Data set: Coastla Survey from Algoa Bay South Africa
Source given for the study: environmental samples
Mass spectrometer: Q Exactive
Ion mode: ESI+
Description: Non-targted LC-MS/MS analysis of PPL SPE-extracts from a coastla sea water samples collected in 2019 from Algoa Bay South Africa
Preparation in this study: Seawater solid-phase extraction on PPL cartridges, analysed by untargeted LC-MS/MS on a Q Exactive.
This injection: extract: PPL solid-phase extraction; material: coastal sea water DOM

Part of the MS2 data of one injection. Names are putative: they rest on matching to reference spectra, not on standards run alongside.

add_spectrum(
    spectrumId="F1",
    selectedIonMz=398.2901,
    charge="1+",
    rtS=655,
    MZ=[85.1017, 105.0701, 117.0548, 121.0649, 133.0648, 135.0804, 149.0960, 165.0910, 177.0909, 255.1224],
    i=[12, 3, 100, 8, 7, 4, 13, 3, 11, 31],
    ion=["C6H13+", "", "C5H9O3+", "C8H9O+", "C9H9O+", "", "C10H13O+", "", "C11H13O2+", "C13H19O5+"]
)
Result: Composition C22H40NO5+; not identified further. Likely class: Phenol ethers.

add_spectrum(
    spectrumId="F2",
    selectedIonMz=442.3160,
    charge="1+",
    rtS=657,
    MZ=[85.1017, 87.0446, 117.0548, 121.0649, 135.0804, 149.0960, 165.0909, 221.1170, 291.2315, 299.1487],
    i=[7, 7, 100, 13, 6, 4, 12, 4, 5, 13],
    ion=["C6H13+", "C4H7O2+", "C5H9O3+", "C8H9O+", "", "", "C10H13O2+", "", "C19H31O2+", "C15H23O6+"]
)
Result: C24H44NO6+; most likely C24H40O6 as [M+NH4]+. No structure assigned. Likely class: Phenol ethers.
Candidates for C24H40O6 [M+NH4]+, with the chance of each: 0.43 CCCCCCCCCc1ccc(OCCOCCOCCOCC(=O)OC)cc1 | 0.04 CCCCCCC(C)(C)c1ccc(OCCOCCOCCOCC(=O)OC)cc1 (in silico) | 0.53 none of these

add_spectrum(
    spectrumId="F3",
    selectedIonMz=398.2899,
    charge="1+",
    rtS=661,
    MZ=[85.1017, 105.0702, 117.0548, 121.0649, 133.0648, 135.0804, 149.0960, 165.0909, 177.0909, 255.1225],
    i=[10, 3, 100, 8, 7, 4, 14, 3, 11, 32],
    ion=["C6H13+", "", "C5H9O3+", "C8H9O+", "C9H9O+", "", "C10H13O+", "", "C11H13O2+", "C13H19O5+"]
)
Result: Composition C22H40NO5+; not identified further. Likely class: Phenol ethers.

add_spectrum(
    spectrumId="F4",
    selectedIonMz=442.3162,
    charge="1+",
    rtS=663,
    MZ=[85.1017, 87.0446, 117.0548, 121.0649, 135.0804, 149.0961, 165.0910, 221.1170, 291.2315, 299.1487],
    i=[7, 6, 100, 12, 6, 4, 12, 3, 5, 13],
    ion=["C6H13+", "C4H7O2+", "C5H9O3+", "C8H9O+", "", "", "C10H13O2+", "", "C19H31O2+", "C15H23O6+"]
)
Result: C24H44NO6+; most likely C24H40O6 as [M+NH4]+. No structure assigned. Likely class: Phenol ethers.
Candidates for C24H40O6 [M+NH4]+, with the chance of each: 0.43 CCCCCCCCCc1ccc(OCCOCCOCCOCC(=O)OC)cc1 | 0.04 CCCCCCC(C)(C)c1ccc(OCCOCCOCCOCC(=O)OC)cc1 (in silico) | 0.53 none of these

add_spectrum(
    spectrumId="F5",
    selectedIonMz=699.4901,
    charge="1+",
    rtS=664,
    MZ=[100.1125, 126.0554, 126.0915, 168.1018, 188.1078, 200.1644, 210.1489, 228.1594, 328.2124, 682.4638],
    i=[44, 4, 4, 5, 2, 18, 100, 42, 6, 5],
    ion=["C6H14N+", "", "C7H12NO+", "", "", "C11H22NO2+", "C12H20NO2+", "C12H22NO3+", "C17H30NO5+", "C36H64N3O9+"]
)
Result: C36H63N3O9, seen as [M+NH4]+. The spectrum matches Enniatin A, CCC(C)C1C(=O)OC(C(C)C)C(=O)N(C)C(C(C)CC)C(=O)OC(C(C)C)C(=O)N(C)C(C(C)CC)C(=O)OC(C(C)C)C(=O)N1C (MSI level 2). Isomers are not excluded.

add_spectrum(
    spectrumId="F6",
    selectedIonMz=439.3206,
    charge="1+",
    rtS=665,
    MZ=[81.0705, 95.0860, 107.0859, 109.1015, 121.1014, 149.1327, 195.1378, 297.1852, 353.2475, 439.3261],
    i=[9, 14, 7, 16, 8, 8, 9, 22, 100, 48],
    ion=["C6H9+", "C7H11+", "C8H11+", "C8H13+", "", "C11H17+", "C12H19O2+", "C20H25O2+", "C24H33O2+", ""]
)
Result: Best ion formula, uncertain: C29H43O3+.

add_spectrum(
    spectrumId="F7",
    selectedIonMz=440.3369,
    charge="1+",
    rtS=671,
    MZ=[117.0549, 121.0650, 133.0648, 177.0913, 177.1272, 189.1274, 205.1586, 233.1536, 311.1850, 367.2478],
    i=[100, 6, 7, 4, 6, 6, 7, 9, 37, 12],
    ion=["C5H9O3+", "C8H9O+", "C9H9O+", "", "C12H17O+", "C13H17O+", "C14H21O+", "C15H21O2+", "C17H27O5+", "C21H35O5+"]
)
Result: C25H46NO5+; most likely C25H42O5 as [M+NH4]+. No structure assigned.

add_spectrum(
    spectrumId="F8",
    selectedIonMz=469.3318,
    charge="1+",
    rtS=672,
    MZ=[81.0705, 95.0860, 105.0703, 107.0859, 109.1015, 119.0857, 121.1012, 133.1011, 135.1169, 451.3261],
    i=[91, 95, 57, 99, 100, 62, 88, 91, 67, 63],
    ion=["C6H9+", "C7H11+", "C8H9+", "C8H11+", "C8H13+", "C9H11+", "", "", "C10H15+", ""]
)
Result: C30H45O4+ fits the precursor and fragments; [M+H]+ of C30H44O4. Structure not assigned.

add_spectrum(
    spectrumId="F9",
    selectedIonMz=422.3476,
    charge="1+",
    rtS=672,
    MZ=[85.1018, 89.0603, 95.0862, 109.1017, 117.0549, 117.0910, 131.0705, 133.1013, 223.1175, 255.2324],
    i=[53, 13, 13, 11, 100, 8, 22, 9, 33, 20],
    ion=["C6H13+", "", "C7H11+", "C8H13+", "C5H9O3+", "C6H13O2+", "C6H11O3+", "", "C9H19O6+", ""]
)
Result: C22H48NO6+; most likely C22H44O6 as [M+NH4]+. No structure assigned.
Candidates for C22H44O6 [M+NH4]+, with the chance of each: 0.28 methyl 2-[2-[2-(2-tridecoxyethoxy)ethoxy]ethoxy]acetate, CCCCCCCCCCCCCOCCOCCOCCOCC(=O)OC | 0.72 none of these

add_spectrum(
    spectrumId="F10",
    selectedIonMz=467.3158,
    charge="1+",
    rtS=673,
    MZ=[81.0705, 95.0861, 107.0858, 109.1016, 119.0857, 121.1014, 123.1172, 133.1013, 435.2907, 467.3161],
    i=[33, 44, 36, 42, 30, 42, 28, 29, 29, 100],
    ion=["C6H9+", "C7H11+", "C8H11+", "C8H13+", "C9H11+", "", "C9H15+", "", "C29H39O3+", "precursor"]
)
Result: Composition C30H43O4+; not identified further.

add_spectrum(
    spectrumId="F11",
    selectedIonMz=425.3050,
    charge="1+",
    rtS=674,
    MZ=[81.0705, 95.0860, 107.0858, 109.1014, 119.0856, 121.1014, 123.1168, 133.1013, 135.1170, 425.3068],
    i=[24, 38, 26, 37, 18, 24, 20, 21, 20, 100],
    ion=["C6H9+", "C7H11+", "C8H11+", "C8H13+", "C9H11+", "", "C9H15+", "", "C10H15+", "precursor"]
)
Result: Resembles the [M+H]+ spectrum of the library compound (COC(=O)C1(C)CCC2(C)CCC3(C)C(=C2C1)CC(=O)C1C2(C)CCC(=O)C(C)(C)C2CCC13C, m/z 483.3469); the precursor differs by -C3H6O. So [M+H]+ of C28H40O3. The scaffold is a hypothesis.

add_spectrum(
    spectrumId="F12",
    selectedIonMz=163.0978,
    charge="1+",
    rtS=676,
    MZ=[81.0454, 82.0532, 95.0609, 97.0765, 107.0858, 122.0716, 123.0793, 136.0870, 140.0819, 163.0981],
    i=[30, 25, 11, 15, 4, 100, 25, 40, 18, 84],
    ion=["C4H5N2+", "", "C5H7N2+", "C5H9N2+", "", "C6H8N3+", "C6H9N3+•", "C7H10N3+", "", "precursor"]
)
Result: Composition C8H11N4+; not identified further.

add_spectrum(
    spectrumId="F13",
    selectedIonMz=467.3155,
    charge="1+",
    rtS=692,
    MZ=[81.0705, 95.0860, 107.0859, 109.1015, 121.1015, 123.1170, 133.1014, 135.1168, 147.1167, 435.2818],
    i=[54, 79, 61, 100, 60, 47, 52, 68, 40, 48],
    ion=["C6H9+", "C7H11+", "C8H11+", "C8H13+", "", "C9H15+", "", "C10H15+", "C11H15+", ""]
)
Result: Composition C30H43O4+; not identified further.

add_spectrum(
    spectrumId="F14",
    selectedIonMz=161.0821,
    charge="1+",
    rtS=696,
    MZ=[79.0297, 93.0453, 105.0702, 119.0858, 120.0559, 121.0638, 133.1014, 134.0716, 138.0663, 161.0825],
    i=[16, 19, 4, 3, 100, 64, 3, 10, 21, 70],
    ion=["C4H3N2+", "C5H5N2+", "", "", "C6H6N3+", "C6H7N3+•", "", "C7H8N3+", "", "precursor"]
)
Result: Composition C8H9N4+; not identified further.

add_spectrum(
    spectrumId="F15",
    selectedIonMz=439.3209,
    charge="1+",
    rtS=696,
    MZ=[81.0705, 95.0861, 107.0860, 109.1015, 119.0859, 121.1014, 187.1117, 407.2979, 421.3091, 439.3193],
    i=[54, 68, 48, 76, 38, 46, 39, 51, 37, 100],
    ion=["C6H9+", "C7H11+", "C8H11+", "C8H13+", "C9H11+", "", "C13H15O+", "", "C29H41O2+", "precursor"]
)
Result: Composition C29H43O3+; not identified further.

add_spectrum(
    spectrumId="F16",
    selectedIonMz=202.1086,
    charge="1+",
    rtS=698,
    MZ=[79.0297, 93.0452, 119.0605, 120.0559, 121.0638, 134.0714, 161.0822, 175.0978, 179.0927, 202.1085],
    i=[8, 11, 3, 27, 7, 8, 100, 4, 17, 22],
    ion=["C4H3N2+", "C5H5N2+", "", "C6H6N3+", "", "C7H8N3+", "C8H9N4+", "", "", "precursor"]
)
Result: Composition C10H12N5+; not identified further.

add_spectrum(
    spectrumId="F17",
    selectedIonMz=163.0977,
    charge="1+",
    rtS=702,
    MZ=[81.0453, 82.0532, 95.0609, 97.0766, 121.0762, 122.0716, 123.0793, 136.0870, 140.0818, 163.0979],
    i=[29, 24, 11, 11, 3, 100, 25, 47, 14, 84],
    ion=["C4H5N2+", "", "C5H7N2+", "C5H9N2+", "", "C6H8N3+", "C6H9N3+•", "C7H10N3+", "", "precursor"]
)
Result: Composition C8H11N4+; not identified further.

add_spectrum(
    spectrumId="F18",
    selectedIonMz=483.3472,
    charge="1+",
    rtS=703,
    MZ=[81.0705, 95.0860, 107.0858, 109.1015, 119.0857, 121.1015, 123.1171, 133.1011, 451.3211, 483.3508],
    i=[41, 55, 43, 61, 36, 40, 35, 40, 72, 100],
    ion=["C6H9+", "C7H11+", "C8H11+", "C8H13+", "C9H11+", "", "C9H15+", "", "C30H43O3+", "precursor"]
)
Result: Formula only (level 4): C31H46O4, [M+H]+.

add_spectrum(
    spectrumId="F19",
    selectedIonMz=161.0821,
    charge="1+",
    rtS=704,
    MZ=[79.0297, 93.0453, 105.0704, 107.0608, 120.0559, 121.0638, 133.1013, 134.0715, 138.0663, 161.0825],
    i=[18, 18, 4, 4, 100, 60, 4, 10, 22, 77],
    ion=["C4H3N2+", "C5H5N2+", "", "", "C6H6N3+", "C6H7N3+•", "", "C7H8N3+", "", "precursor"]
)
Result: Composition C8H9N4+; not identified further.

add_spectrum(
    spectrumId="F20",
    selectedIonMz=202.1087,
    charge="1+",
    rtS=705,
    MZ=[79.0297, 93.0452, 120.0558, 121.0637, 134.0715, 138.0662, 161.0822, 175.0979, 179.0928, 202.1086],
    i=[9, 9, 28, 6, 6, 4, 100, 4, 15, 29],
    ion=["C4H3N2+", "C5H5N2+", "C6H6N3+", "", "C7H8N3+", "", "C8H9N4+", "", "", "precursor"]
)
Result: Composition C10H12N5+; not identified further.

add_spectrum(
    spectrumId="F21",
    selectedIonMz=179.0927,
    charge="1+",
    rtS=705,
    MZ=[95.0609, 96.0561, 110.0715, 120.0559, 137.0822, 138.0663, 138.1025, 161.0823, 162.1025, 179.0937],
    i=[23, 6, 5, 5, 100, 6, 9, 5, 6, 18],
    ion=["C5H7N2+", "C4H6N3+", "C5H8N3+", "C6H6N3+", "C6H9N4+", "C6H8N3O+", "", "C8H9N4+", "", "precursor"]
)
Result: Composition C8H11N4O+; not identified further.

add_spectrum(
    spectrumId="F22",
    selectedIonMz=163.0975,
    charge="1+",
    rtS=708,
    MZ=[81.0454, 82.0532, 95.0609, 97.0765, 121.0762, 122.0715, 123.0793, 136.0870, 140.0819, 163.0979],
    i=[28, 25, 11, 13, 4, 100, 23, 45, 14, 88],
    ion=["C4H5N2+", "", "C5H7N2+", "C5H9N2+", "", "C6H8N3+", "C6H9N3+•", "C7H10N3+", "", "precursor"]
)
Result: Composition C8H11N4+; not identified further.

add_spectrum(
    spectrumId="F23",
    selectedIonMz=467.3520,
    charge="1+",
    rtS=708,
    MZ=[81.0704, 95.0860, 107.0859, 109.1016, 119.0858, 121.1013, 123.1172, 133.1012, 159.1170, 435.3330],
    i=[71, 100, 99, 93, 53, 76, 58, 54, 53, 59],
    ion=["C6H9+", "C7H11+", "C8H11+", "C8H13+", "C9H11+", "", "C9H15+", "", "C12H15+", ""]
)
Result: Level 3: related to the [M+H-H2O]+ ion of enoxolone, CC1(C(=O)O)CCC2(C)CCC3(C)C(=CC(=O)C4C5(C)CCC(O)C(C)(C)C5CCC43C)C2C1, with +CH2 (+14.0157 Da). That gives C31H47O3+. Probably one more CH2 (methylated form or homolog); the site is not known. The formula is firmer than the structure.

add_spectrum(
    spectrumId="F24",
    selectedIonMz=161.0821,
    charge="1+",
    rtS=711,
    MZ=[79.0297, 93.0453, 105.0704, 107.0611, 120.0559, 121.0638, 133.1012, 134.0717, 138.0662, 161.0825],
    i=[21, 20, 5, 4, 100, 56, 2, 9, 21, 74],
    ion=["C4H3N2+", "C5H5N2+", "", "", "C6H6N3+", "C6H7N3+•", "", "C7H8N3+", "", "precursor"]
)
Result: Composition C8H9N4+; not identified further.

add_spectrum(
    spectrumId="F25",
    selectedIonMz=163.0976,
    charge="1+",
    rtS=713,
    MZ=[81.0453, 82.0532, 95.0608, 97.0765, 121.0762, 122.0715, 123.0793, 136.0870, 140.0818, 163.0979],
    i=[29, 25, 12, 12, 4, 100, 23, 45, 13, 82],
    ion=["C4H5N2+", "", "C5H7N2+", "C5H9N2+", "C7H9N2+", "C6H8N3+", "C6H9N3+•", "C7H10N3+", "", "precursor"]
)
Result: Composition C8H11N4+; not identified further.

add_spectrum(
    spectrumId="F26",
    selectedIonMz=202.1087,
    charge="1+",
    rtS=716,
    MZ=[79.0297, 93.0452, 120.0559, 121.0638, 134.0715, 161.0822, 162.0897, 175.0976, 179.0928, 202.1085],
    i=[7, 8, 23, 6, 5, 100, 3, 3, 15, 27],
    ion=["C4H3N2+", "C5H5N2+", "C6H6N3+", "", "C7H8N3+", "C8H9N4+", "", "", "", "precursor"]
)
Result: Composition C10H12N5+; not identified further.

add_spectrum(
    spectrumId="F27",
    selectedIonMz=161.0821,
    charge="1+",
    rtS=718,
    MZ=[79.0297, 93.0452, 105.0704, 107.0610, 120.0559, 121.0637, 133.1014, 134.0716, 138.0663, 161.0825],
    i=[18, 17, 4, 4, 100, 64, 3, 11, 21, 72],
    ion=["C4H3N2+", "C5H5N2+", "", "", "C6H6N3+", "C6H7N3+•", "", "C7H8N3+", "", "precursor"]
)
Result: Composition C8H9N4+; not identified further.

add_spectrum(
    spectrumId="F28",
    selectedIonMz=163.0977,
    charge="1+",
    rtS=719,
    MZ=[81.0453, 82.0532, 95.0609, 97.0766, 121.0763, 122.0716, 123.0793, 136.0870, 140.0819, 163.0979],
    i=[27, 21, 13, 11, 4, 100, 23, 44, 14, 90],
    ion=["C4H5N2+", "", "C5H7N2+", "C5H9N2+", "", "C6H8N3+", "C6H9N3+•", "C7H10N3+", "", "precursor"]
)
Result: Composition C8H11N4+; not identified further.

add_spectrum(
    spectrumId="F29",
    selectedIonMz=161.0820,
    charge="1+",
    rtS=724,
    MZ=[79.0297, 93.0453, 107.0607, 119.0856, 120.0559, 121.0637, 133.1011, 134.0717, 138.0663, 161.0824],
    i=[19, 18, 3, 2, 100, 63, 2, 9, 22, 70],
    ion=["C4H3N2+", "C5H5N2+", "", "", "C6H6N3+", "C6H7N3+•", "", "C7H8N3+", "", "precursor"]
)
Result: Composition C8H9N4+; not identified further.

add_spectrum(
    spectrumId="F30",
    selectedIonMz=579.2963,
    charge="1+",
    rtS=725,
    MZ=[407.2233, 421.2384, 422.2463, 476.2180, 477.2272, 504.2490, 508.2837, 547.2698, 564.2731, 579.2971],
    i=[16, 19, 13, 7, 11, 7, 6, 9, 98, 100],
    ion=["C27H27N4+", "", "", "", "C30H29N4O2+", "", "C34H38NO3+", "C34H35N4O3+", "C34H36N4O4+•", "precursor"]
)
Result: C35H39N4O4+; most likely C35H38N4O4 as [M+H]+. No structure assigned. Likely class: Tetrapyrroles and derivatives.
Candidates for C35H38N4O4 [M+H]+, with the chance of each: 0.13 CCC1=C(C)C2=NC1=CC1=C(C)C3=C(O)CC(=C4NC(=C(C)C5=NC(=C2)C(C(C)=O)=C5C)C(C)C4CCC(=O)OC)C3=N1 | 0.06 CCC(O)=C1C2=NC(=C1C)C=C1NC(=C3CC(=O)C4=C(C)C(=CC5=NC(=C2)C(C)=C5CC)N=C34)C(CCC(=O)OC)C1C | 0.81 none of these

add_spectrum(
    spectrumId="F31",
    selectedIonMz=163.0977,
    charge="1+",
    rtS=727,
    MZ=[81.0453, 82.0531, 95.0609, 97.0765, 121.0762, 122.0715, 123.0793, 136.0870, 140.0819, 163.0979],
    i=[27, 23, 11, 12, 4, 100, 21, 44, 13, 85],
    ion=["C4H5N2+", "", "C5H7N2+", "C5H9N2+", "", "C6H8N3+", "C6H9N3+•", "C7H10N3+", "", "precursor"]
)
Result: Composition C8H11N4+; not identified further.

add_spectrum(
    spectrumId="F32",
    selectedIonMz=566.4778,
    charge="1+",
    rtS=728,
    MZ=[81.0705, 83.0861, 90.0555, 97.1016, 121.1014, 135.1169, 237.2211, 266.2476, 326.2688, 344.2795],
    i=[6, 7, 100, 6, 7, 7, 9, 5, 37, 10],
    ion=["C6H9+", "C6H11+", "C3H8NO2+", "C7H13+", "", "C10H15+", "C16H29O+", "C17H32NO+", "C19H36NO3+", "C19H38NO4+"]
)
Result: C34H64NO5+; most likely C34H63NO5 as [M+H]+. No structure assigned.
Candidates for C34H63NO5 [M+H]+, with the chance of each: 0.14 COC(=O)CNC(=O)CC(CCCCCCCCCCC(C)C)OC(=O)CCC=CCCCCCCCC(C)C (in silico) | 0.86 none of these

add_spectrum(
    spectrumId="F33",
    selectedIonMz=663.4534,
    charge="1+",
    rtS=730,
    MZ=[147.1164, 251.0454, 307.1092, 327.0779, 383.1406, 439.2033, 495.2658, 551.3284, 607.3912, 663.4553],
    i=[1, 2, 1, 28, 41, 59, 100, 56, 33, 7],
    ion=["", "", "", "", "C22H24O4P+", "C26H32O4P+", "C30H40O4P+", "C34H48O4P+", "C38H56O4P+", "precursor"]
)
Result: Putatively Tris(2,4-di-tert-butylphenyl)phosphate (C42H63O4P, [M+H]+): CC(C)(C)c1ccc(OP(=O)(Oc2ccc(C(C)(C)C)cc2C(C)(C)C)Oc2ccc(C(C)(C)C)cc2C(C)(C)C)c(C(C)(C)C)c1. Compound class: Organic acids and derivatives > Organic phosphoric acids and derivatives.

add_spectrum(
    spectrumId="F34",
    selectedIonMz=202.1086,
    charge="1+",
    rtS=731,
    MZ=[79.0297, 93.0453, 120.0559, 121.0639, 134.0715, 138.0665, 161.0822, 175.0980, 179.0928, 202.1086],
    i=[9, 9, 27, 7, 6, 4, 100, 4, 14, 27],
    ion=["C4H3N2+", "C5H5N2+", "C6H6N3+", "", "C7H8N3+", "", "C8H9N4+", "C9H11N4+", "", "precursor"]
)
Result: Composition C10H12N5+; not identified further.

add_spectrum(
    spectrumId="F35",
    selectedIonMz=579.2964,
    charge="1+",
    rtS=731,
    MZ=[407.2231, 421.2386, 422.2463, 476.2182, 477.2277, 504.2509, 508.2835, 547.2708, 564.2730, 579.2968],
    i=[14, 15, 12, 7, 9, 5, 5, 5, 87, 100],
    ion=["C27H27N4+", "", "", "", "C30H29N4O2+", "", "", "C34H35N4O3+", "C34H36N4O4+•", "precursor"]
)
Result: C35H39N4O4+; most likely C35H38N4O4 as [M+H]+. No structure assigned. Likely class: Tetrapyrroles and derivatives.
Candidates for C35H38N4O4 [M+H]+, with the chance of each: 0.13 CCC1=C(C)C2=NC1=CC1=C(C)C3=C(O)CC(=C4NC(=C(C)C5=NC(=C2)C(C(C)=O)=C5C)C(C)C4CCC(=O)OC)C3=N1 | 0.06 CCC(O)=C1C2=NC(=C1C)C=C1NC(=C3CC(=O)C4=C(C)C(=CC5=NC(=C2)C(C)=C5CC)N=C34)C(CCC(=O)OC)C1C | 0.81 none of these

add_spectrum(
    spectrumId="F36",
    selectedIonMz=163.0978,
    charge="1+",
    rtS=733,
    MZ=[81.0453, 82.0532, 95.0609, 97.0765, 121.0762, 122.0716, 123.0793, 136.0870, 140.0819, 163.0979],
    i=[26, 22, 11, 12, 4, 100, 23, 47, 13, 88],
    ion=["C4H5N2+", "", "C5H7N2+", "C5H9N2+", "", "C6H8N3+", "C6H9N3+•", "C7H10N3+", "", "precursor"]
)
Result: Composition C8H11N4+; not identified further.

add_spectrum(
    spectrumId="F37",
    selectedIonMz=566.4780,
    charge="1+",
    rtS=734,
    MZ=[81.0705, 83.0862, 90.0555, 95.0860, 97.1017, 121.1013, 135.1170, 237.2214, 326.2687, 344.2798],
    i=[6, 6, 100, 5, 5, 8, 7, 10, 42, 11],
    ion=["C6H9+", "C6H11+", "C3H8NO2+", "C7H11+", "C7H13+", "", "C10H15+", "C16H29O+", "C19H36NO3+", "C19H38NO4+"]
)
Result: C34H64NO5+; most likely C34H63NO5 as [M+H]+. No structure assigned. Likely class: Carboxylic acids and derivatives.
Candidates for C34H63NO5 [M+H]+, with the chance of each: 0.14 COC(=O)CNC(=O)CC(CCCCCCCCCCC(C)C)OC(=O)CCC=CCCCCCCCC(C)C (in silico) | 0.86 none of these

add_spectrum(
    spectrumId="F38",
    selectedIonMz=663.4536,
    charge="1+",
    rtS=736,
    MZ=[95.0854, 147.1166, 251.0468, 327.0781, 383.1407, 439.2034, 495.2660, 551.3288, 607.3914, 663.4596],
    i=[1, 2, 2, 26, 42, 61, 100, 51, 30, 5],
    ion=["", "", "", "", "C22H24O4P+", "C26H32O4P+", "C30H40O4P+", "C34H48O4P+", "C38H56O4P+", "precursor"]
)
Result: Neutral formula C42H63O4P ([M+H]+); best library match Tris(2,4-di-tert-butylphenyl)phosphate, SMILES CC(C)(C)c1ccc(OP(=O)(Oc2ccc(C(C)(C)C)cc2C(C)(C)C)Oc2ccc(C(C)(C)C)cc2C(C)(C)C)c(C(C)(C)C)c1. (Organic acids and derivatives > Organic phosphoric acids and derivatives)
